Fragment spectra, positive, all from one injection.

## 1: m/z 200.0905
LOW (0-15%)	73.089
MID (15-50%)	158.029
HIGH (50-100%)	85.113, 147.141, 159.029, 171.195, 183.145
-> Unassigned. Elutes at 2.9 min.

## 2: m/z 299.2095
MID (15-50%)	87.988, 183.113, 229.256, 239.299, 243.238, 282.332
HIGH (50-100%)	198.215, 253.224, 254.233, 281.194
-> No annotation. Elutes at 2.9 min.

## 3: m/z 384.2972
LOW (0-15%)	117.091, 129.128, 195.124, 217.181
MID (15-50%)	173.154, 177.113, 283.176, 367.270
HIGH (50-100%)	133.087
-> Likely formula C18H38O7 ([M+NH4]+, ion C18H42NO7+). Likely class: Organooxygen compounds. Confidence 0.99. Elutes at 3.6 min.
Assigned peaks: 117.091 = C6H13O2+; 129.128 = C8H17O+; 133.087 = C6H13O3+; 173.154 = C10H21O2+; 177.113 = C8H17O4+; 195.124 = C8H19O5+; 283.176 = C12H27O7+; 367.270 = C18H39O7+ (NH3 lost)
Possible structures for C18H38O7 [M+NH4]+ (probability): CCCCCCOCCOCCOCCOCCOCCOCCO: 0.43; CCC(C)CCOCCOCCOCCOCCOCCOCCO: 0.08; other: 0.49

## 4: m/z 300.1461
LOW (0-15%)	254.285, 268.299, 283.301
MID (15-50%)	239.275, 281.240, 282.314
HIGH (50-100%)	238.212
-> Unknown. Elutes at 4.1 min.

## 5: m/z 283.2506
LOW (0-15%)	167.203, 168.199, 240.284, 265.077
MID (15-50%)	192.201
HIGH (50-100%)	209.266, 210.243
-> No annotation. Elutes at 4.4 min.

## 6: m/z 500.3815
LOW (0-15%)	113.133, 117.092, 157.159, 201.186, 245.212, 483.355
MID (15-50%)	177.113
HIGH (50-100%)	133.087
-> Likely formula C24H50O9 ([M+NH4]+, ion C24H54NO9+). Likely class: Organooxygen compounds. Confidence 0.99. Elutes at 4.5 min.
Assigned peaks: 113.133 = C8H17+; 117.092 = C6H13O2+; 133.087 = C6H13O3+; 157.159 = C10H21O+; 177.113 = C8H17O4+; 201.186 = C12H25O2+; 245.212 = C14H29O3+; 483.355 = C24H51O9+ (NH3 lost)
Possible structures for C24H50O9 [M+NH4]+ (probability): CCCCCCCCOCCOCCOCCOCCOCCOCCOCCOCCO: 0.47; CCCCC(CC)COCCOCCOCCOCCOCCOCCOCCOCCO: 0.09; other: 0.44

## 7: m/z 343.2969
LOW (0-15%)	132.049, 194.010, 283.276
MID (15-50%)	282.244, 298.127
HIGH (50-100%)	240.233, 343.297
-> Ion formula C19H39N2O3+; adduct and structure open. Likely class: Carboxylic acids and derivatives. Confidence 1.00. Elutes at 4.5 min.
Assigned peaks: 240.233 = C15H30NO+; 282.244 = C17H32NO2+ (C2H7NO lost); 283.276 = C17H35N2O+ (C2H4O2 lost); 343.297 = C19H39N2O3+ precursor

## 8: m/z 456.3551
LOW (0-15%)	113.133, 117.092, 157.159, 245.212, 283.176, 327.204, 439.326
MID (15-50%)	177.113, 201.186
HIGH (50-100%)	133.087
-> Likely formula C22H46O8 ([M+NH4]+, ion C22H50NO8+). Likely class: Organooxygen compounds. Confidence 1.00. Elutes at 4.7 min.
Assigned peaks: 113.133 = C8H17+; 117.092 = C6H13O2+; 133.087 = C6H13O3+; 157.159 = C10H21O+; 177.113 = C8H17O4+; 201.186 = C12H25O2+; 245.212 = C14H29O3+; 283.176 = C12H27O7+
Possible structures for C22H46O8 [M+NH4]+ (probability): CCCCCCCCOCCOCCOCCOCCOCCOCCOCCO: 0.30; CCCCC(CC)COCCOCCOCCOCCOCCOCCOCCO: 0.04; other: 0.66

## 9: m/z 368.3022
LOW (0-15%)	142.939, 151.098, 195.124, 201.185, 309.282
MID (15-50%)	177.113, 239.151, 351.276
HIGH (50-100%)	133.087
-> Likely formula C18H38O6 ([M+NH4]+, ion C18H42NO6+). Likely class: Organooxygen compounds. Confidence 0.97. Elutes at 4.8 min.
Assigned peaks: 133.087 = C6H13O3+; 151.098 = C6H15O4+; 177.113 = C8H17O4+; 195.124 = C8H19O5+; 201.185 = C12H25O2+; 239.151 = C10H23O6+; 351.276 = C18H39O6+ (NH3 lost)
Possible structures for C18H38O6 [M+NH4]+ (probability): 3,6,9,12,15-Pentaoxatricosan-1-ol, CCCCCCCCOCCOCCOCCOCCOCCO: 0.44; CC(C)CCCCCOCCOCCOCCOCCOCCO: 0.08; CCCCC(C)CCOCCOCCOCCOCCOCCO: 0.08; CCC(C)CCCCOCCOCCOCCOCCOCCO: 0.05; other: 0.35

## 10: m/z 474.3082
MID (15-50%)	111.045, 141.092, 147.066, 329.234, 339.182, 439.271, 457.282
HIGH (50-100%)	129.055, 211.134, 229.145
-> Ion formula C24H44NO8+; adduct and structure open. Confidence 0.97. Elutes at 4.8 min.
Assigned peaks: 111.045 = C6H7O2+; 129.055 = C6H9O3+; 141.092 = C8H13O2+; 147.066 = C6H11O4+; 211.134 = C12H19O3+; 229.145 = C12H21O4+; 329.234 = C18H33O5+; 439.271 = C24H39O7+ (H2O + NH3 lost); 457.282 = C24H41O8+ (NH3 lost)

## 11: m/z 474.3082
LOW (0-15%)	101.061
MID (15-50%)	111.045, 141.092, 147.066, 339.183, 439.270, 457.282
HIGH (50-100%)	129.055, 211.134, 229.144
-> Ion formula C24H44NO8+; adduct and structure open. Confidence 0.97. Elutes at 5.5 min.
Assigned peaks: 101.061 = C5H9O2+; 111.045 = C6H7O2+; 129.055 = C6H9O3+; 141.092 = C8H13O2+; 147.066 = C6H11O4+; 211.134 = C12H19O3+; 229.144 = C12H21O4+; 439.270 = C24H39O7+ (H2O + NH3 lost); 457.282 = C24H41O8+ (NH3 lost)

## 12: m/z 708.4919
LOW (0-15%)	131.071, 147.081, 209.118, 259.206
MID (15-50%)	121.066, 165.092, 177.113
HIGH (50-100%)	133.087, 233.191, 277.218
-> Likely formula C36H66O12 ([M+NH4]+, ion C36H70NO12+). Confidence 0.90. Elutes at 5.7 min.
Assigned peaks: 121.066 = C8H9O+; 131.071 = C6H11O3+; 133.087 = C6H13O3+; 147.081 = C10H11O+; 165.092 = C10H13O2+; 177.113 = C8H17O4+; 209.118 = C12H17O3+; 233.191 = C16H25O+; 259.206 = C18H27O+; 277.218 = C18H29O2+
Possible structures for C36H66O12 [M+NH4]+ (probability): Octoxynol-11, CC(C)(C)CC(C)(C)c1ccc(OCCOCCOCCOCCOCCOCCOCCOCCOCCOCCOCCO)cc1: 0.44; CCCCCCCCc1ccc(OCCOCCOCCOCCOCCOCCOCCOCCOCCOCCOCCO)cc1: 0.20; other: 0.36

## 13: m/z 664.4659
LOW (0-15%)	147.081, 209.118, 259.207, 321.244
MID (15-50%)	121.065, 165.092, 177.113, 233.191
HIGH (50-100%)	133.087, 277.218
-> Likely formula C34H62O11 ([M+NH4]+, ion C34H66NO11+). Likely class: Benzene and substituted derivatives. Confidence 0.97. Elutes at 5.8 min.
Assigned peaks: 121.065 = C8H9O+; 133.087 = C6H13O3+; 147.081 = C10H11O+; 165.092 = C10H13O2+; 177.113 = C8H17O4+; 209.118 = C12H17O3+; 233.191 = C16H25O+; 259.207 = C18H27O+; 277.218 = C18H29O2+; 321.244 = C20H33O3+
Possible structures for C34H62O11 [M+NH4]+ (probability): Oxtoxynol-10, CC(C)(C)CC(C)(C)c1ccc(OCCOCCOCCOCCOCCOCCOCCOCCOCCOCCO)cc1: 0.47; CCCCCCCCc1ccc(OCCOCCOCCOCCOCCOCCOCCOCCOCCOCCO)cc1: 0.09; CCCCCC(C)(C)c1ccc(OCCOCCOCCOCCOCCOCCOCCOCCOCCOCCO)cc1: 0.03; other: 0.41

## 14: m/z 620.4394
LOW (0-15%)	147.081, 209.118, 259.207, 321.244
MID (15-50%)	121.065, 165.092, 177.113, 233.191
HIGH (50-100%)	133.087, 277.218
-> Likely formula C32H58O10 ([M+NH4]+, ion C32H62NO10+). Likely class: Benzene and substituted derivatives. Confidence 1.00. Elutes at 5.9 min.
Assigned peaks: 121.065 = C8H9O+; 133.087 = C6H13O3+; 147.081 = C10H11O+; 165.092 = C10H13O2+; 177.113 = C8H17O4+; 209.118 = C12H17O3+; 233.191 = C16H25O+; 259.207 = C18H27O+; 277.218 = C18H29O2+; 321.244 = C20H33O3+
Possible structures for C32H58O10 [M+NH4]+ (probability): Igepal CA, CC(C)(C)CC(C)(C)c1ccc(OCCOCCOCCOCCOCCOCCOCCOCCOCCO)cc1: 0.44; CCCCCCCCc1ccc(OCCOCCOCCOCCOCCOCCOCCOCCOCCO)cc1: 0.14; other: 0.42

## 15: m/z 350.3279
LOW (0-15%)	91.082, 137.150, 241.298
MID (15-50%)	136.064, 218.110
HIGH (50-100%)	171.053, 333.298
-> No annotation. Elutes at 6.2 min.

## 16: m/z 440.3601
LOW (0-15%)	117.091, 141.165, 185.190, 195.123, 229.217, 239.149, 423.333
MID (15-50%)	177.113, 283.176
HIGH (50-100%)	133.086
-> Likely formula C22H46O7 ([M+NH4]+, ion C22H50NO7+). Likely class: Organooxygen compounds. Confidence 1.00. Elutes at 6.2 min.
Assigned peaks: 117.091 = C6H13O2+; 133.086 = C6H13O3+; 141.165 = C10H21+; 177.113 = C8H17O4+; 185.190 = C12H25O+; 195.123 = C8H19O5+; 229.217 = C14H29O2+; 239.149 = C10H23O6+; 283.176 = C12H27O7+; 423.333 = C22H47O7+ (NH3 lost)
Possible structures for C22H46O7 [M+NH4]+ (probability): CCCCCCCCCCOCCOCCOCCOCCOCCOCCO: 0.48; CC(C)CCCCCCCOCCOCCOCCOCCOCCOCCO: 0.05; other: 0.47

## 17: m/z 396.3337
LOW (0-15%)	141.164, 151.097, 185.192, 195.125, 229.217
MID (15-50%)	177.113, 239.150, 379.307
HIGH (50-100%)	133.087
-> Likely formula C20H42O6 ([M+NH4]+, ion C20H46NO6+). Likely class: Organooxygen compounds. Confidence 0.98. Elutes at 6.3 min.
Assigned peaks: 133.087 = C6H13O3+; 141.164 = C10H21+; 151.097 = C6H15O4+; 177.113 = C8H17O4+; 185.192 = C12H25O+; 239.150 = C10H23O6+; 379.307 = C20H43O6+ (NH3 lost)
Possible structures for C20H42O6 [M+NH4]+ (probability): 2-[2-[2-[2-(2-decoxyethoxy)ethoxy]ethoxy]ethoxy]ethanol, CCCCCCCCCCOCCOCCOCCOCCOCCO: 0.46; CCCCCC(C)CCCOCCOCCOCCOCCOCCO: 0.05; CCCCCCC(C)CCOCCOCCOCCOCCOCCO: 0.05; CC(C)CCCCCCCOCCOCCOCCOCCOCCO: 0.04; CCCCCCCC(C)COCCOCCOCCOCCOCCO: 0.03; other: 0.37

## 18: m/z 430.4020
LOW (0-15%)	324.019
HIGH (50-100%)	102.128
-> No annotation. Elutes at 6.6 min.

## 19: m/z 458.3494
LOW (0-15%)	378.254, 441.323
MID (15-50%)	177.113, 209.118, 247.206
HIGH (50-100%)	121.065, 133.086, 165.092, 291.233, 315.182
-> Likely formula C25H44O6 ([M+NH4]+, ion C25H48NO6+). Likely class: Benzene and substituted derivatives. Confidence 0.99. Elutes at 6.9 min.
Assigned peaks: 121.065 = C8H9O+; 165.092 = C10H13O2+; 209.118 = C12H17O3+; 247.206 = C17H27O+; 315.182 = C16H27O6+; 441.323 = C25H45O6+ (NH3 lost)
Possible structures for C25H44O6 [M+NH4]+ (probability): CCCCCCC(C)(C)c1ccc(OCCOCCOCCOCCOCCO)cc1: 0.43; CCCCCCCCCc1ccc(OCCOCCOCCOCCOCCO)cc1: 0.11; CCCCCC(C)(CC)c1ccc(OCCOCCOCCOCCOCCO)cc1: 0.04; CCC(C)CCC(CC)c1ccc(OCCOCCOCCOCCOCCO)cc1: 0.04; other: 0.38

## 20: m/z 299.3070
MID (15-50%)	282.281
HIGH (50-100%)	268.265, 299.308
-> Likely formula C18H38N2O ([M+H]+, ion C18H39N2O+). Confidence 1.00. Elutes at 7.2 min.
Assigned peaks: 268.265 = C17H34NO+ (CH5N lost); 282.281 = C18H36NO+ (NH3 lost); 299.308 = C18H39N2O+ precursor
Possible structures for C18H38N2O [M+H]+ (probability): N-[3-(methylamino)propyl]tetradecanamide, CCCCCCCCCCCCCC(=O)NCCCNC: 0.44; other: 0.56

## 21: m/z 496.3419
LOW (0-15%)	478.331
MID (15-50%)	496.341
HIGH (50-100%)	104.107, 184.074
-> LPC 16:0, C24H50NO7P, [M+H]+; lysophosphatidylcholine by its class-specific fragments. The spectrum gives chain length, not branching or attachment site. Elutes at 7.6 min.
Assigned peaks: 104.107 = C5H14NO+; 184.074 = C5H15NO4P+; 478.331 = C24H49NO6P+ (H2O lost); 496.341 = C24H51NO7P+ precursor

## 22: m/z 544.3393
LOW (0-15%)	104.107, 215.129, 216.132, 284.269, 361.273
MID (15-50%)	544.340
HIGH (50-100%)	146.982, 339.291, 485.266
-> Likely formula C26H52NO7P ([M+Na]+, ion C26H52NNaO7P+). Likely class: Glycerophospholipids. Confidence 0.99. Elutes at 7.7 min.
Assigned peaks: 104.107 = C5H14NO+; 146.982 = C2H5NaO4P+; 215.129 = C11H19O4+; 339.291 = C21H39O3+; 361.273 = C21H38NaO3+; 485.266 = C23H43NaO7P+ (C3H9N lost); 544.340 = C26H52NNaO7P+ precursor

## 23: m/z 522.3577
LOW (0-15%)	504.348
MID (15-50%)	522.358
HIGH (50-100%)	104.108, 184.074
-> lysophosphatidylcholine; LPC 18:1; C26H52NO7P; [M+H]+. Elutes at 7.9 min.
Assigned peaks: 104.108 = C5H14NO+; 184.074 = C5H15NO4P+; 504.348 = C26H51NO6P+ (H2O lost); 522.358 = C26H53NO7P+ precursor

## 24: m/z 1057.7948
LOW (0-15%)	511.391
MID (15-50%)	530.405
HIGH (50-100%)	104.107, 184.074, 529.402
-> Unassigned. Elutes at 7.9 min.

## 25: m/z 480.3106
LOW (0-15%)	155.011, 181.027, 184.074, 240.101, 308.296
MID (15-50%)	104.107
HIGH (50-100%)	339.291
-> Ion formula C23H47NO7P+; adduct and structure open. Likely class: Glycerophospholipids. Confidence 1.00. Elutes at 8.1 min.
Assigned peaks: 104.107 = C5H14NO+; 155.011 = C3H8O5P+; 181.027 = C5H10O5P+; 184.074 = C5H15NO4P+; 240.101 = C8H19NO5P+; 308.296 = C20H38NO+; 339.291 = C21H39O3+

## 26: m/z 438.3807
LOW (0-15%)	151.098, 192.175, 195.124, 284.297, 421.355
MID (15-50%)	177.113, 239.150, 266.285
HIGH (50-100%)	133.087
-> Likely formula C23H48O6 ([M+NH4]+, ion C23H52NO6+). Likely class: Organooxygen compounds. Confidence 0.92. Elutes at 8.4 min.
Assigned peaks: 151.098 = C6H15O4+; 192.175 = C13H22N+; 195.124 = C8H19O5+; 239.150 = C10H23O6+; 421.355 = C23H49O6+ (NH3 lost)
Possible structures for C23H48O6 [M+NH4]+ (probability): 2-[2-[2-[2-(2-tridecoxyethoxy)ethoxy]ethoxy]ethoxy]ethanol, CCCCCCCCCCCCCOCCOCCOCCOCCOCCO: 0.21; other: 0.79

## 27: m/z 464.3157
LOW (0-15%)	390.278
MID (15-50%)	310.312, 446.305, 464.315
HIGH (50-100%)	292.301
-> Lipid LPE O-18:2 (C23H46NO6P, [M+H]+); chains and positions are not fixed. Confidence 0.94. Elutes at 8.7 min.
Assigned peaks: 292.301 = C20H38N+; 310.312 = C20H40NO+; 390.278 = C20H41NO4P+ (C3H6O2 lost); 446.305 = C23H45NO5P+ (H2O lost); 464.315 = C23H47NO6P+ precursor

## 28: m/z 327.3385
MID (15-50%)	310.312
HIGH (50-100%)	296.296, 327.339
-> Ion formula C20H43N2O+; adduct and structure open. Confidence 0.98. Elutes at 9.0 min.
Assigned peaks: 296.296 = C19H38NO+ (CH5N lost); 310.312 = C20H40NO+ (NH3 lost); 327.339 = C20H43N2O+ precursor
Possible structures for C20H42N2O [M+H]+ (probability): N-[3-(methylamino)propyl]hexadecanamide, CCCCCCCCCCCCCCCC(=O)NCCCNC: 0.14; N-methyl-N-[2-(methylamino)ethyl]hexadecanamide, CCCCCCCCCCCCCCCC(=O)N(C)CCNC: 0.03; other: 0.83

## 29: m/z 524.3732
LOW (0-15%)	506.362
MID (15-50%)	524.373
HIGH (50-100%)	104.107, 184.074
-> Lipid: LPC 18:0 (C26H54NO7P, [M+H]+). Elutes at 9.2 min.
Assigned peaks: 104.107 = C5H14NO+; 184.074 = C5H15NO4P+; 506.362 = C26H53NO6P+ (H2O lost); 524.373 = C26H55NO7P+ precursor

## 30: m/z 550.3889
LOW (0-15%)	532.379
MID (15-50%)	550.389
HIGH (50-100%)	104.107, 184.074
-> [M+H]+ of LPC 20:1, C28H56NO7P (rule-based lipid annotation). Double-bond position and branching are not determined. Elutes at 9.5 min.
Assigned peaks: 104.107 = C5H14NO+; 184.074 = C5H15NO4P+; 532.379 = C28H55NO6P+ (H2O lost); 550.389 = C28H57NO7P+ precursor

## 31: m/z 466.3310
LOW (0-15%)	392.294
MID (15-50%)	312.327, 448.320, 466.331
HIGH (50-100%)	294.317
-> Likely formula C23H48NO6P ([M+H]+, ion C23H49NO6P+). Likely class: Glycerophospholipids. Confidence 0.98. Elutes at 10.3 min.
Assigned peaks: 294.317 = C20H40N+; 312.327 = C20H42NO+; 392.294 = C20H43NO4P+ (C3H6O2 lost); 448.320 = C23H47NO5P+ (H2O lost); 466.331 = C23H49NO6P+ precursor

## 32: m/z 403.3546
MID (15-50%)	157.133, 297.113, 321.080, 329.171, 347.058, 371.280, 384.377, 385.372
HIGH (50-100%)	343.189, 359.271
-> Unknown. Elutes at 10.6 min.

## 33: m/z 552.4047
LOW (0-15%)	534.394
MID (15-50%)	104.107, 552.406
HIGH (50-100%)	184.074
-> [M+H]+ of LPC 20:0, C28H58NO7P (rule-based lipid annotation). Branching and the place of the chain on the backbone are not determined. Elutes at 11.2 min.
Assigned peaks: 104.107 = C5H14NO+; 184.074 = C5H15NO4P+; 534.394 = C28H57NO6P+ (H2O lost); 552.406 = C28H59NO7P+ precursor

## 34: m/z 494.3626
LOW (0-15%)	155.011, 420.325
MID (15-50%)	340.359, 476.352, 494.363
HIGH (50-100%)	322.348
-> Lipid LPE O-20:1 (C25H52NO6P, [M+H]+); chains and positions are not fixed. Confidence 0.91. Elutes at 12.5 min.
Assigned peaks: 155.011 = C3H8O5P+; 322.348 = C22H44N+; 340.359 = C22H46NO+; 420.325 = C22H47NO4P+ (C3H6O2 lost); 476.352 = C25H51NO5P+ (H2O lost); 494.363 = C25H53NO6P+ precursor

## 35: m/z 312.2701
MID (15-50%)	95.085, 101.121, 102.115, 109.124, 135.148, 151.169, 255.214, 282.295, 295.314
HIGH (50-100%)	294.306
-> Unassigned. Elutes at 12.7 min.

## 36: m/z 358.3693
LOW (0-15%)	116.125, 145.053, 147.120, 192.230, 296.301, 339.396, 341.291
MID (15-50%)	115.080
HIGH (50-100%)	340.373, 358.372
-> Not annotated. Elutes at 13.1 min.

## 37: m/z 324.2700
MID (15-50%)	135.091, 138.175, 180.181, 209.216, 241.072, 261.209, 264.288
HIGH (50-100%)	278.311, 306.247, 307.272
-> Unassigned. Elutes at 13.4 min.

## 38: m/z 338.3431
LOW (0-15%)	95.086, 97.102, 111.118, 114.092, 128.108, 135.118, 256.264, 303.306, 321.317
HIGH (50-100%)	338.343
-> C22H43NO, [M+H]+: FA 22:1 amide or an isomer (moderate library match). (fatty acid amide). Elutes at 13.5 min.
Assigned peaks: 95.086 = C7H11+; 97.102 = C7H13+; 111.118 = C8H15+; 114.092 = C6H12NO+; 128.108 = C7H14NO+; 135.118 = C10H15+; 303.306 = C22H39+ (H2O + NH3 lost); 321.317 = C22H41O+ (NH3 lost); 338.343 = C22H44NO+ precursor

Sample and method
Sample origin: Homo sapiens
Instrument: LTQ Orbitrap Velos
Run details: material: cells; time: 48 h; strain: HEK293T
Data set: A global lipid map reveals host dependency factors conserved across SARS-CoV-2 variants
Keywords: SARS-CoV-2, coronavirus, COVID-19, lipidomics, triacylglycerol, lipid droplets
